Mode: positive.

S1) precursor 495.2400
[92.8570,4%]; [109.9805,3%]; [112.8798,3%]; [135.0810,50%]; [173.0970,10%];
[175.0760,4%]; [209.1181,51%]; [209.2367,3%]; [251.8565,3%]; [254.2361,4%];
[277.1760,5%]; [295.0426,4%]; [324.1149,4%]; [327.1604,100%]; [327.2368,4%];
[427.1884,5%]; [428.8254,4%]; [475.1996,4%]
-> C29H35O7+; most likely C29H34O7 as [M+H]+. No structure assigned. Class: Benzene and substituted derivatives. (p = 0.93). Observed at 194 s.
Ranked candidates for C29H34O7 [M+H]+: 0.21 CC(=O)c1ccc(OCC(O)COc2ccc(C(C)(C)c3ccc(OCC(O)CO)cc3)cc2)cc1 (in silico); 0.79 not listed
Peaks: 327.1604: C20H23O4+; 209.1181: C12H17O3+; 173.0970: C12H13O+; 135.0810: C9H11O+

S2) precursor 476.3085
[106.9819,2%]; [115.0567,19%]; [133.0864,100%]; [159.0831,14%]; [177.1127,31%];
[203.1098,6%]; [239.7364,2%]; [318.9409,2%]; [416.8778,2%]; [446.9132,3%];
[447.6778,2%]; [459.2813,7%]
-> Best structure, with high confidence: decaethylene glycol, OCCOCCOCCOCCOCCOCCOCCOCCOCCOCCO (C20H42O11, [M+NH4]+). (p = 0.91). Observed at 147 s.
Ranked candidates for C20H42O11 [M+NH4]+: 0.91 decaethylene glycol, OCCOCCOCCOCCOCCOCCOCCOCCOCCOCCO; 0.09 not listed
Peaks: 459.2813: C20H43O11+ (NH3 lost); 177.1127: C8H17O4+ from *CCOCCOCCOCCO; 133.0864: C6H13O3+ from *CCOCCOCCO

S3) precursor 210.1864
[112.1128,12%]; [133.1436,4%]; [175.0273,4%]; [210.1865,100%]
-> Ion formula C13H24NO+; adduct and structure open. (p = 0.90). Observed at 185 s.
Peaks: 210.1865: C13H24NO+ precursor; 112.1128: C7H14N+ (C6H10O lost)

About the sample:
Organism or sample type: Homo sapiens
MS platform: LTQ Orbitrap Velos
Study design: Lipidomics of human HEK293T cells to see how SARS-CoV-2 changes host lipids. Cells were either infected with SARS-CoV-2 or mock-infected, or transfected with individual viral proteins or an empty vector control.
This injection: treatment: viral protein M plasmid; time: 48 h; material: cells; strain: HEK293T
Study: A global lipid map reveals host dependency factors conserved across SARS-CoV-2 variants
